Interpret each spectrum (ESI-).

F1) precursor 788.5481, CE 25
(168.043 614) (C4H11NO4P-), (224.069 467) (C7H15NO5P-), (239.202 1201) (C15H27O2-), (241.218 3560) (C15H29O2-), (253.218 10000) (C16H29O2-), (255.233 225), (265.219 665) (C17H29O2-), (267.234 9761) (C17H31O2-), (279.234 8579) (C18H31O2-), (281.250 1045) (C18H33O2-), (329.250 1356) (C22H33O2-), (466.293 340), (478.298 358), (492.314 395), (728.527 8188) (C40H75NO8P-)
Result: PC 33:2, C41H78NO8P, [M+HCOO]-; phosphatidylcholine by its class-specific fragments. Only the total of carbons and double bonds is known. Retention 541 s.

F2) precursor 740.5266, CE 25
(168.043 515) (C4H11NO4P-), (224.069 374), (227.202 317), (251.202 870) (C16H27O2-), (253.218 3633) (C16H29O2-), (255.234 4031) (C16H31O2-), (277.218 10000) (C18H29O2-), (279.234 3931) (C18H31O2-), (281.250 1060) (C18H33O2-), (305.249 343), (480.315 490), (740.526 2098) (precursor)
Result: The ion is C41H75NO8P-. Class: Glycerophospholipids. Retention 539 s.

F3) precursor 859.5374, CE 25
(78.958 553), (96.968 134), (98.059 87), (152.996 1288) (C3H6O5P-), (223.002 973) (C6H8O7P-), (241.013 3376) (C6H10O8P-), (255.234 616) (C16H31O2-), (259.023 303) (C6H12O9P-), (277.219 366) (C18H29O2-), (279.234 3555) (C18H31O2-), (279.328 114), (281.250 3245) (C18H33O2-), (283.264 367) (C18H35O2-), (284.248 102), (297.038 530) (C9H14O9P-), (305.250 696) (C20H33O2-), (315.050 153) (C9H16O10P-), (327.233 106), (328.241 118), (391.227 262) (C19H36O6P-), (415.225 276), (417.242 1313) (C21H38O6P-), (419.259 177) (C28H35O3-), (438.807 108), (553.282 156), (577.283 263), (579.295 1191) (C27H48O11P-), (597.307 165) (C27H50O12P-), (859.537 10000) (precursor)
Result: PI 18:1_18:2, C45H81O13P, [M-H]-; phosphatidylinositol by its class-specific fragments. Retention 537 s.

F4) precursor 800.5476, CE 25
(168.043 523) (C4H11NO4P-), (224.069 352), (227.203 265), (251.203 1351) (C16H27O2-), (253.218 6045) (C16H29O2-), (255.234 4458) (C16H31O2-), (277.218 10000) (C18H29O2-), (279.234 6465) (C18H31O2-), (281.250 1378) (C18H33O2-), (305.251 396), (478.296 246), (480.315 584), (740.527 6382) (C41H75NO8P-)
Result: Lipid: PC 34:3 (C42H78NO8P, [M+HCOO]-). Retention 538 s.

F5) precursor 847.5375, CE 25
(78.958 656), (81.973 280), (109.149 316), (112.152 347), (152.996 953) (C3H6O5P-), (184.972 328), (207.207 309), (223.002 596) (C6H8O7P-), (241.013 2966) (C6H10O8P-), (255.235 787) (C16H31O2-), (267.234 594) (C17H31O2-), (269.250 1362) (C17H33O2-), (279.235 1503), (281.249 1118) (C18H33O2-), (293.251 569), (301.947 645), (309.281 604) (C20H37O2-), (327.232 563) (C15H36O5P-), (391.228 344) (C19H36O6P-), (393.044 330), (405.246 667) (C27H33O3-), (419.273 336) (C25H40O3P-), (567.291 396), (847.540 10000) (precursor)
Result: Fragments are those of a phosphatidylinositol. Mass fits PI 35:2, C44H81O13P, as [M-H]-. Only the total of carbons and double bonds is known. Retention 540 s.

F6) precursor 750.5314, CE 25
(78.958 278), (168.043 881) (C4H11NO4P-), (227.202 6348) (C14H27O2-), (241.218 10000) (C15H29O2-), (255.234 6143) (C16H31O2-), (256.237 460), (303.234 2137) (C20H31O2-), (329.251 833), (466.298 605), (480.310 325), (688.547 497), (689.554 482), (690.515 6611), (750.533 1338) (precursor)
Result: Ion C39H77NO10P-, likely [M+HCOO]- of C38H76NO8P; structure open. Class: Glycerophospholipids. Retention 540 s.

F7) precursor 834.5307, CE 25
(78.958 3113), (96.959 942), (152.995 6641), (251.267 893), (255.234 1779) (C16H31O2-), (281.250 10000) (C18H33O2-), (327.235 1830) (C22H31O2-), (329.251 3916) (C22H33O2-), (417.243 5586) (C21H38O6P-), (435.255 2050) (C28H35O4-), (612.949 1092), (728.969 1028), (747.499 5713) (C43H72O8P-), (774.550 1436), (834.527 2019) (precursor)
Result: [M-H]- of PS 18:1_22:5, C46H78NO10P (rule-based lipid annotation). Retention 540 s.

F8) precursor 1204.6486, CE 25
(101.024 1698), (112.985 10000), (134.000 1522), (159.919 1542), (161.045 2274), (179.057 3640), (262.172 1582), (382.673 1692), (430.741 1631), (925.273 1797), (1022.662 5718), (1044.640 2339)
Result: No annotation. Retention 537 s.

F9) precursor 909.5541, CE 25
(78.958 617), (92.956 175), (102.956 210), (152.996 1462) (C3H6O5P-), (223.001 972) (C6H8O7P-), (241.013 3762) (C6H10O8P-), (259.023 270) (C6H12O9P-), (281.250 1797), (283.268 3286), (297.040 466) (C9H14O9P-), (327.234 2114) (C22H31O2-), (419.257 1757) (C21H40O6P-), (581.312 1722), (599.323 539), (610.897 189), (773.542 779), (909.555 10000) (precursor)
Result: Lipid PI 40:6 (C49H83O13P, [M-H]-), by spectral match. Retention 540 s.

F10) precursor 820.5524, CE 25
(78.958 719), (102.956 715), (152.995 527) (C3H6O5P-), (229.196 967) (C17H25-), (247.101 538), (255.234 1119) (C16H31O2-), (269.250 1376) (C17H33O2-), (281.250 674) (C18H33O2-), (283.245 3259) (C21H31-), (297.857 494), (301.222 665), (327.234 10000) (C22H31O2-), (339.801 551), (432.293 1084) (C29H38NO2-), (450.303 1992) (C29H40NO3-), (593.360 533), (658.815 562), (760.533 5278), (820.556 1195) (precursor)
Result: Tentative composition C46H79NO9P-. Retention 539 s.

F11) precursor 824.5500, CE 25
(157.880 1975), (253.219 1852) (C16H29O2-), (255.234 4502) (C16H31O2-), (257.226 1963), (301.219 10000) (C20H29O2-), (303.234 3384) (C20H31O2-), (314.192 1803) (C23H24N-), (413.509 1927), (764.528 3186) (C43H75NO8P-), (796.601 1869)
Result: phosphatidylcholine; PC 36:5; C44H78NO8P; [M+HCOO]-. Only the total of carbons and double bonds is known. Retention 541 s.

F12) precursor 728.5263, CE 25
(168.043 546) (C4H11NO4P-), (224.069 314), (239.202 678) (C15H27O2-), (241.218 1610) (C15H29O2-), (253.218 10000) (C16H29O2-), (267.234 9375) (C17H31O2-), (279.234 3081) (C18H31O2-), (281.250 897) (C18H33O2-), (478.292 318), (492.309 255), (728.527 2308) (precursor)
Result: The ion is C40H75NO8P-. Class: Glycerophospholipids. Retention 539 s.

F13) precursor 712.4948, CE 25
(140.011 443) (C2H7NO4P-), (196.038 291), (251.202 224), (253.218 10000) (C16H29O2-), (279.234 9614) (C18H31O2-), (450.263 339), (476.279 295), (712.495 1974) (precursor)
Result: PE 16:1_18:2, C39H72NO8P, [M-H]-; phosphatidylethanolamine by its class-specific fragments. Double-bond positions are not determined. Retention 538 s.

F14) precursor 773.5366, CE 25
(152.995 388), (281.250 10000) (C18H33O2-), (417.243 233), (773.537 1958) (precursor)
Result: Ion C42H78O10P-, likely [M-H]- of C42H79O10P; structure open. Class: Glycerophospholipids. Retention 539 s.

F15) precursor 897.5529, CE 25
(78.958 620), (96.968 236), (152.995 1311), (223.003 842) (C6H8O7P-), (227.864 183), (231.815 175), (240.986 279), (241.013 3889) (C6H10O8P-), (259.023 245) (C6H12O9P-), (295.265 3882) (C19H35O2-), (297.038 635) (C9H14O9P-), (303.234 3577) (C20H31O2-), (361.844 175), (431.258 1647) (C22H40O6P-), (439.232 222), (520.450 227), (581.982 186), (593.310 1287) (C28H50O11P-), (601.277 343), (611.323 373) (C28H52O12P-), (814.347 221), (897.554 10000) (precursor)
Result: [M-H]- of PI 19:1_20:4, C48H83O13P (rule-based lipid annotation). Retention 537 s.

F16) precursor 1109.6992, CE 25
(76.910 408), (89.023 2886), (100.040 973) (C4H6NO2-), (101.024 3276), (113.024 1707) (C5H5O3-), (119.034 2336), (135.004 461), (143.035 547) (C6H7O4-), (161.046 1312) (C6H9O5-), (179.056 1278) (C6H11O6-), (202.072 735) (C8H12NO5-), (262.094 966) (C10H16NO7-), (301.903 1003), (353.091 489), (536.508 870), (698.572 816), (860.616 2419), (1063.696 10000) (C54H99N2O18-)
Result: The ion is C55H101N2O20-. Class: Sphingolipids. Retention 537 s.

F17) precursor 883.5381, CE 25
(77.999 939), (112.985 10000), (217.908 1536), (241.013 2827) (C6H10O8P-), (277.168 1060), (281.250 3083) (C18H33O2-), (303.233 2664) (C20H31O2-), (314.903 1065), (364.863 1116), (590.746 1099), (883.544 8247) (precursor)
Result: Level 3: PI 18:1_20:4 | C47H81O13P | [M-H]-. Retention 539 s.

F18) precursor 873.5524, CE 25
(78.051 362), (78.958 757), (112.986 424), (126.939 336), (146.107 433), (152.996 1125) (C3H6O5P-), (170.099 392), (223.002 836) (C6H8O7P-), (241.013 2900) (C6H10O8P-), (255.233 451), (267.233 889), (269.253 385), (281.250 1488) (C18H33O2-), (293.250 1589) (C19H33O2-), (295.265 458) (C19H35O2-), (301.904 904), (302.222 718), (307.265 601) (C20H35O2-), (320.094 399), (335.298 1210), (358.982 452) (C12H8O11P-), (403.229 474) (C27H31O3-), (417.243 652) (C21H38O6P-), (579.300 521), (737.500 525) (C38H74O11P-), (827.472 507), (873.555 10000) (precursor)
Result: Lipid: PI 37:3 (C46H83O13P, [M-H]-). Only the total of carbons and double bonds is known. Retention 538 s.

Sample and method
Organism: Homo sapiens
Mass spectrometer: ABI Sciex 6600 TripleTOF
Genotype: circLARP2 knockout
Material: Cultured cells
Strain: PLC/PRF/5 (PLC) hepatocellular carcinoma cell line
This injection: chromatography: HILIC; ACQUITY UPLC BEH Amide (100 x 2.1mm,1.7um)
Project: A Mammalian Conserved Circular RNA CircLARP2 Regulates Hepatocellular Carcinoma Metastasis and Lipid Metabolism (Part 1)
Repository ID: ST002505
